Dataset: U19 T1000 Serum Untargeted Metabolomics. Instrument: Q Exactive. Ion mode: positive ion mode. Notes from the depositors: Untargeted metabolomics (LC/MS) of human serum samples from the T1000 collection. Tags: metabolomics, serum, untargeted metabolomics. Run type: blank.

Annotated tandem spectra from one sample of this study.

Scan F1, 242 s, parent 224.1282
57.0703 66 = C4H9+
58.0656 150 = C3H8N+
67.0546 65 = C5H7+
71.0495 82 = C4H7O+
79.0544 122 = C6H7+
81.0701 90 = C6H9+
83.0857 78 = C6H11+
84.9598 77
85.0650 96 = C5H9O+
91.0542 71 = C7H7+
93.0700 421 = C7H9+
95.0856 123 = C7H11+
97.0649 70 = C6H9O+
100.1121 309 = C6H14N+
107.0858 105 = C8H11+
109.1012 99 = C8H13+
113.9639 310
121.0650 222 = C8H9O+
121.1014 130 = C9H13+
131.9744 65
141.9588 307
143.1180 74
143.9969 80
159.9692 175
162.0072 90
163.1483 141
165.0548 480 = C9H9O3+ (loss of C3H9N)
224.1282 999 = C12H18NO3+ precursor
What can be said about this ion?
Ion formula C12H18NO3+; adduct and structure open. (p = 0.98)

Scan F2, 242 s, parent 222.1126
58.0656 658 = C3H8N+
59.0734 79
69.0702 72 = C5H9+
81.0700 74 = C6H9+
91.0543 209 = C7H7+
93.0698 212 = C7H9+
95.0855 121 = C7H11+
107.0856 89 = C8H11+
109.1014 98 = C8H13+
113.9638 312
119.0493 579 = C8H7O+
121.0650 102 = C8H9O+
121.1014 200 = C9H13+
123.0806 128 = C8H11O+ (loss of C4H5NO2)
131.9746 71
135.0444 189 = C8H7O2+ (loss of C4H9NO)
135.1172 68 = C10H15+ (loss of C2HNO3)
141.9589 284
155.9748 84
159.9693 162
163.0391 231 = C9H7O3+ (loss of C3H9N)
163.1117 82 = C11H15O+ (loss of CHNO2)
163.1482 317
165.0549 262 = C9H9O3+ (loss of C3H7N)
165.1274 73
178.1229 676 = C11H16NO+ (loss of CO2)
200.9729 110
222.1126 999 = C12H16NO3+ precursor
Which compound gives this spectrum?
Ion formula C12H16NO3+; adduct and structure open. (p = 1.00)

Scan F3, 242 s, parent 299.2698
57.0703 64 = C4H9+
61.0401 118
67.0546 51 = C5H7+
69.0702 131 = C5H9+
71.0495 62 = C4H7O+
73.0399 337 = C2H5N2O+
74.0967 999 = C4H12N+
81.0701 131 = C6H9+
83.0857 129 = C6H11+
89.0598 50
93.0701 51 = C7H9+
95.0856 270 = C7H11+
97.1013 122 = C7H13+
99.0805 61 = C6H11O+
109.1014 193 = C8H13+
111.1170 56 = C8H15+
121.1013 63 = C9H13+
123.0806 130 = C8H11O+
123.1171 116 = C9H15+
161.1325 100 = C12H17+
221.2267 148 = C16H29+ (loss of CH6N2O2)
237.1846 62
238.1800 70
255.2071 131 = C14H27N2O2+ (loss of C3H8)
265.1805 50
269.2588 213 = C16H33N2O+ (loss of CH2O)
270.2622 58
281.2598 58 = C17H33N2O+ (loss of H2O)
What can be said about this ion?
Tentative composition C17H35N2O2+. This ion alone may not settle the call. (p = 0.58)

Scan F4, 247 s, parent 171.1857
72.0811 100 = C4H10N+ (loss of C6H13N)
86.0965 74 = C5H12N+ (loss of C5H11N)
88.9527 60
100.1121 999 = C6H14N+ (loss of C4H9N)
101.1155 73
113.1075 142 = C6H13N2+ (loss of C4H10)
128.1436 61 = C8H18N+ (loss of C2H5N)
142.1467 451
143.1498 39
171.1857 97 = C10H23N2+ precursor
Which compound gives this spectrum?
Likely formula C10H22N2 ([M+H]+, ion C10H23N2+). (p = 0.88).
Structure candidates for C10H22N2 [M+H]+, most likely first: N,N,N',N'-tetraethylethene-1,2-diamine, CCN(C=CN(CC)CC)CC 0.17; not listed 0.83

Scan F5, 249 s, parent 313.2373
57.0704 225 = C4H9+
67.0547 250 = C5H7+
69.0702 182 = C5H9+
74.0968 194
81.0701 279 = C6H9+
83.0858 174 = C6H11+
85.1013 999 = C6H13+
93.0700 157 = C7H9+
95.0856 406 = C7H11+
97.0649 153 = C6H9O+
97.1013 182 = C7H13+
99.0805 142 = C6H11O+
107.0855 211 = C8H11+
109.1013 210 = C8H13+
113.0962 889 = C7H13O+
121.1014 351 = C9H13+
123.0807 204 = C8H11O+
135.1171 124 = C10H15+
139.1122 227 = C9H15O+
141.1278 146 = C9H17O+
147.1171 157 = C11H15+
149.0963 146 = C10H13O+
155.1068 199 = C9H15O2+
165.1278 191 = C11H17O+
185.1177 123 = C10H17O3+
277.2161 391 = C18H29O2+ (loss of 2 H2O)
295.2267 552 = C18H31O3+ (loss of H2O)
313.2353 154 = C18H33O4+ precursor
What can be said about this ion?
Ion formula C18H33O4+; adduct and structure open. (p = 0.99).
Structure candidates for C18H32O4 [M+H]+, most likely first: 10,12-dioxooctadecanoic acid, CCCCCCC(=O)CC(=O)CCCCCCCCC(=O)O 0.13; not listed 0.87

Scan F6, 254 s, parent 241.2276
55.0547 34
57.0704 49 = C4H9+
61.0401 196
69.0702 150 = C5H9+
73.0399 879 = C2H5N2O+
83.0857 166 = C6H11+
97.1013 70 = C7H13+
111.1170 61 = C8H15+
198.2221 71 = C13H28N+ (loss of HNCO)
241.2276 999 = C14H29N2O+ precursor
What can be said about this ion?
Ion formula C14H29N2O+; adduct and structure open. (p = 0.97)

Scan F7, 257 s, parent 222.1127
58.0656 712 = C3H8N+
79.0544 59 = C6H7+
81.0700 78 = C6H9+
91.0542 236 = C7H7+
93.0699 189 = C7H9+
95.0856 109 = C7H11+
96.0808 496 = C6H10N+
107.0856 96 = C8H11+
113.9639 339
119.0494 644 = C8H7O+
121.0649 121 = C8H9O+
121.1013 79 = C9H13+
123.0806 61 = C8H11O+ (loss of C4H5NO2)
131.9745 73
135.0443 160 = C8H7O2+ (loss of C4H9NO)
141.9589 416
149.0235 999 = C8H5O3+ (loss of C4H11N)
155.9750 60
159.9692 228
163.0390 178 = C9H7O3+ (loss of C3H9N)
163.1482 84
165.0550 170 = C9H9O3+ (loss of C3H7N)
165.1273 77
177.0548 180 = C10H9O3+ (loss of C2H7N)
178.1228 457 = C11H16NO+ (loss of CO2)
200.9731 58
205.1590 61
222.1126 863 = C12H16NO3+ precursor
Best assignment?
Ion formula C12H16NO3+; adduct and structure open. (p = 1.00).
Structure candidates for C12H16NO3 [M]+, most likely first: C[N+](C)(C)CC(=O)c1ccc(C(=O)O)cc1 (in silico) 0.10; [2-(1,3-benzodioxol-5-yl)-2-oxoethyl]-trimethylazanium, C[N+](C)(C)CC(=O)c1ccc2c(c1)OCO2 0.03; not listed 0.87

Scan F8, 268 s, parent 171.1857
72.0811 98 = C4H10N+ (loss of C6H13N)
86.0966 78 = C5H12N+ (loss of C5H11N)
88.9527 49
100.1122 999 = C6H14N+ (loss of C4H9N)
101.1155 64
113.1075 124 = C6H13N2+ (loss of C4H10)
128.1437 60 = C8H18N+ (loss of C2H5N)
142.1468 428
143.1499 38
171.1857 80 = C10H23N2+ precursor
Identity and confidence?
Likely formula C10H22N2 ([M+H]+, ion C10H23N2+). (p = 0.88).
Structure candidates for C10H22N2 [M+H]+, most likely first: N,N,N',N'-tetraethylethene-1,2-diamine, CCN(C=CN(CC)CC)CC 0.17; not listed 0.83

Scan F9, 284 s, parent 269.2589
55.0548 43 = C4H7+
57.0704 54 = C4H9+
61.0401 186
69.0702 110 = C5H9+
71.0859 37 = C5H11+
73.0399 808 = C2H5N2O+
83.0857 160 = C6H11+
97.1013 117 = C7H13+
111.1170 51 = C8H15+
226.2532 62 = C15H32N+ (loss of HNCO)
269.2589 999 = C16H33N2O+ precursor
What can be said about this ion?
Likely formula C16H32N2O ([M+H]+, ion C16H33N2O+). (p = 0.82)

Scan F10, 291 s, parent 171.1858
72.0811 102 = C4H10N+ (loss of C6H13N)
86.0966 77 = C5H12N+ (loss of C5H11N)
88.9527 51
100.1122 999 = C6H14N+ (loss of C4H9N)
101.1156 58
113.1075 106 = C6H13N2+ (loss of C4H10)
128.1437 49 = C8H18N+ (loss of C2H5N)
142.1468 406
143.1501 32
171.1858 83 = C10H23N2+ precursor
What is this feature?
Likely formula C10H22N2 ([M+H]+, ion C10H23N2+). (p = 0.88).
Structure candidates for C10H22N2 [M+H]+, most likely first: N,N,N',N'-tetraethylethene-1,2-diamine, CCN(C=CN(CC)CC)CC 0.17; not listed 0.83

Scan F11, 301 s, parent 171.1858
72.0811 110 = C4H10N+ (loss of C6H13N)
86.0966 78 = C5H12N+ (loss of C5H11N)
88.9527 45
100.1122 999 = C6H14N+ (loss of C4H9N)
101.1156 76
113.1075 101 = C6H13N2+ (loss of C4H10)
128.1436 54 = C8H18N+ (loss of C2H5N)
142.1467 404
143.1500 37
171.1857 97 = C10H23N2+ precursor
What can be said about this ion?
Likely formula C10H22N2 ([M+H]+, ion C10H23N2+). (p = 0.88).
Structure candidates for C10H22N2 [M+H]+, most likely first: N,N,N',N'-tetraethylethene-1,2-diamine, CCN(C=CN(CC)CC)CC 0.17; not listed 0.83

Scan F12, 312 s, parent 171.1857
72.0811 94 = C4H10N+ (loss of C6H13N)
86.0966 83 = C5H12N+ (loss of C5H11N)
88.9527 43
100.1122 999 = C6H14N+ (loss of C4H9N)
101.1156 65
113.1075 115 = C6H13N2+ (loss of C4H10)
128.1436 51 = C8H18N+ (loss of C2H5N)
142.1467 373
143.1499 38
171.1857 100 = C10H23N2+ precursor
Annotation?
Likely formula C10H22N2 ([M+H]+, ion C10H23N2+). (p = 0.88).
Structure candidates for C10H22N2 [M+H]+, most likely first: N,N,N',N'-tetraethylethene-1,2-diamine, CCN(C=CN(CC)CC)CC 0.17; not listed 0.83

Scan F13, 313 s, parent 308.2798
55.0547 66 = C4H7+
57.0704 505 = C4H9+
60.0449 88
69.0703 179 = C5H9+
71.0859 582 = C5H11+
81.0701 77 = C6H9+
83.0857 260 = C6H11+
85.1013 542 = C6H13+
86.1046 64
89.0598 999
90.0631 76
90.9767 127
91.8910 36
93.0700 51 = C7H9+
95.0856 102 = C7H11+
97.1014 149 = C7H13+
99.1167 43 = C7H15+
107.0705 40
109.1015 73 = C8H13+
111.1169 87 = C8H15+
123.0807 48 = C8H11O+
125.1328 38
133.0863 295
149.1325 36
151.0967 839 = C6H15O4+
268.3000 118
291.2534 189 = C16H35O4+ (loss of NH3)
292.2565 69
Best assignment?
Likely formula C16H34O4 ([M+NH4]+, ion C16H38NO4+). Likely class: Organooxygen compounds. (p = 0.95).
Structure candidates for C16H34O4 [M+NH4]+, most likely first: 2-[2-(2-decoxyethoxy)ethoxy]ethanol, CCCCCCCCCCOCCOCCOCCO 0.49; 2-[2-[2-(8-methylnonoxy)ethoxy]ethoxy]ethanol, CC(C)CCCCCCCOCCOCCOCCO 0.14; 2-[2-[2-(3-methylnonoxy)ethoxy]ethoxy]ethanol, CCCCCCC(C)CCOCCOCCOCCO 0.06; 2-[2-[2-(7-methylnonoxy)ethoxy]ethoxy]ethanol, CCC(C)CCCCCCOCCOCCOCCO 0.04; not listed 0.27

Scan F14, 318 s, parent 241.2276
55.0547 121 = C4H7+
57.0704 156 = C4H9+
61.0400 125
69.0703 254 = C5H9+
71.0495 53 = C4H7O+
73.0400 530 = C2H5N2O+
81.0702 69 = C6H9+
83.0857 197 = C6H11+
91.8912 73
95.0856 119 = C7H11+
97.1013 171 = C7H13+
99.0802 56 = C6H11O+
100.1122 437 = C6H14N+
106.9507 70
107.0856 71 = C8H11+
109.1015 208 = C8H13+
111.1169 62 = C8H15+
121.1016 60 = C9H13+
123.1171 90 = C9H15+
126.1280 109 = C8H16N+
131.9746 65
135.1170 56
159.9693 128
167.1545 81 = C10H19N2+ (loss of C4H10O)
169.1704 75 = C10H21N2+ (loss of C4H8O)
198.2223 118 = C13H28N+ (loss of HNCO)
205.1954 64
241.2275 999 = C14H29N2O+ precursor
What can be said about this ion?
Tentative composition C14H29N2O+. (p = 0.80)

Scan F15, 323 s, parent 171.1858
72.0811 113 = C4H10N+ (loss of C6H13N)
86.0966 81 = C5H12N+ (loss of C5H11N)
88.9526 37
100.1122 999 = C6H14N+ (loss of C4H9N)
101.1156 58
113.1075 114 = C6H13N2+ (loss of C4H10)
128.1437 56 = C8H18N+ (loss of C2H5N)
142.1468 359
143.1499 33
171.1858 89 = C10H23N2+ precursor
Annotation?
Likely formula C10H22N2 ([M+H]+, ion C10H23N2+). (p = 0.88).
Structure candidates for C10H22N2 [M+H]+, most likely first: N,N,N',N'-tetraethylethene-1,2-diamine, CCN(C=CN(CC)CC)CC 0.17; not listed 0.83

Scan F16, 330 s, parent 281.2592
55.0547 44 = C4H7+
57.0704 71 = C4H9+
67.0546 36 = C5H7+
69.0702 108 = C5H9+
73.0399 197 = C2H5N2O+
81.0700 110 = C6H9+
82.9451 38
83.0857 87 = C6H11+
95.0856 152 = C7H11+
97.1013 83 = C7H13+
107.0856 33 = C8H11+
109.1014 147 = C8H13+
121.1013 32 = C9H13+
123.1169 92 = C9H15+
127.0868 52 = C6H11N2O+
135.1172 45 = C10H15+
137.1328 74 = C10H17+
140.1438 36 = C9H18N+
141.1025 50 = C7H13N2O+
151.1484 45 = C11H19+
165.1641 29 = C12H21+
183.1495 40 = C10H19N2O+ (loss of C7H14)
197.1652 37 = C11H21N2O+ (loss of C6H12)
221.2265 126 = C16H29+ (loss of CH4N2O)
225.1022 34
238.2531 40 = C16H32N+ (loss of HNCO)
265.2165 31
281.2590 999 = C17H33N2O+ precursor
Annotation?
Ion formula C17H33N2O+; adduct and structure open. This ion alone may not settle the call. (p = 0.96)

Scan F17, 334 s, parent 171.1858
72.0811 114 = C4H10N+ (loss of C6H13N)
86.0966 65 = C5H12N+ (loss of C5H11N)
100.1122 999 = C6H14N+ (loss of C4H9N)
101.1156 60
113.1075 105 = C6H13N2+ (loss of C4H10)
128.1437 42 = C8H18N+ (loss of C2H5N)
142.1467 392
143.1498 41
171.1858 90 = C10H23N2+ precursor
Best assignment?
Likely formula C10H22N2 ([M+H]+, ion C10H23N2+). (p = 0.88).
Structure candidates for C10H22N2 [M+H]+, most likely first: N,N,N',N'-tetraethylethene-1,2-diamine, CCN(C=CN(CC)CC)CC 0.17; not listed 0.83

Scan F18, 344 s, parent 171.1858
72.0811 110 = C4H10N+ (loss of C6H13N)
86.0965 70 = C5H12N+ (loss of C5H11N)
100.1122 999 = C6H14N+ (loss of C4H9N)
101.1156 69
113.1075 105 = C6H13N2+ (loss of C4H10)
128.1436 40
142.1468 360
143.1499 32
171.1857 91 = C10H23N2+ precursor
Which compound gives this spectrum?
Likely formula C10H22N2 ([M+H]+, ion C10H23N2+). (p = 0.88).
Structure candidates for C10H22N2 [M+H]+, most likely first: N,N,N',N'-tetraethylethene-1,2-diamine, CCN(C=CN(CC)CC)CC 0.17; not listed 0.83

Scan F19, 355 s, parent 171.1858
72.0811 111 = C4H10N+ (loss of C6H13N)
86.0966 69 = C5H12N+ (loss of C5H11N)
100.1122 999 = C6H14N+ (loss of C4H9N)
101.1156 67
113.1075 104 = C6H13N2+ (loss of C4H10)
128.1437 41 = C8H18N+ (loss of C2H5N)
142.1468 333
171.1858 104 = C10H23N2+ precursor
Identity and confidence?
Likely formula C10H22N2 ([M+H]+, ion C10H23N2+). (p = 0.88).
Structure candidates for C10H22N2 [M+H]+, most likely first: N,N,N',N'-tetraethylethene-1,2-diamine, CCN(C=CN(CC)CC)CC 0.17; not listed 0.83

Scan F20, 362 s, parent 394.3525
57.0704 816 = C4H9+
59.0496 91 = C3H7O+
69.0703 137 = C5H9+
71.0858 641 = C5H11+
74.0968 71
85.1013 377 = C6H13+
87.0442 240 = C4H7O2+
89.0598 999
95.0856 115 = C7H11+
97.1013 105 = C7H13+
103.0391 194 = C4H7O3+
107.0706 110 = C4H11O3+
113.0964 409 = C7H13O+
133.0864 496
149.0236 248
151.0965 76 = C6H15O4+
163.0967 289 = C7H15O4+
177.1122 109
195.1234 774 = C8H19O5+
209.1022 148
267.1129 77
377.3264 285 = C21H45O5+ (loss of NH3)
378.3290 89
Best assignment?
Likely formula C21H44O5 ([M+NH4]+, ion C21H48NO5+). Likely class: Organooxygen compounds. (p = 0.95).
Structure candidates for C21H44O5 [M+NH4]+, most likely first: 2-[2-[2-(2-tridecoxyethoxy)ethoxy]ethoxy]ethanol, CCCCCCCCCCCCCOCCOCCOCCOCCO 0.30; 2-[2-[2-[2-(11-methyldodecoxy)ethoxy]ethoxy]ethoxy]ethanol, CC(C)CCCCCCCCCCOCCOCCOCCOCCO 0.05; not listed 0.65

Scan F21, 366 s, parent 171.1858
72.0811 120 = C4H10N+ (loss of C6H13N)
86.0965 93 = C5H12N+ (loss of C5H11N)
100.1122 999 = C6H14N+ (loss of C4H9N)
101.1156 72
113.1075 82 = C6H13N2+ (loss of C4H10)
128.1436 38
142.1468 294
171.1858 102 = C10H23N2+ precursor
Identity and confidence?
Likely formula C10H22N2 ([M+H]+, ion C10H23N2+). (p = 0.88).
Structure candidates for C10H22N2 [M+H]+, most likely first: N,N,N',N'-tetraethylethene-1,2-diamine, CCN(C=CN(CC)CC)CC 0.17; not listed 0.83

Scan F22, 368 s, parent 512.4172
57.0704 49 = C4H9+
87.0442 53 = C4H7O2+
89.0598 999 = C4H9O2+
90.9767 62
133.0862 526 = C6H13O3+
161.9979 30
177.1122 115 = C8H17O4+
239.1494 31
327.2008 210
387.9607 31
409.2740 31
Which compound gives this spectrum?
Likely formula C26H54O8 ([M+NH4]+, ion C26H58NO8+). Likely class: Organooxygen compounds. (p = 0.94).
Structure candidates for C26H54O8 [M+NH4]+, most likely first: Dodecylheptaglycol, CCCCCCCCCCCCOCCOCCOCCOCCOCCOCCOCCO 0.30; CCCCCCCCCCC(C)OCCOCCOCCOCCOCCOCCOCCO (in silico) 0.05; not listed 0.65
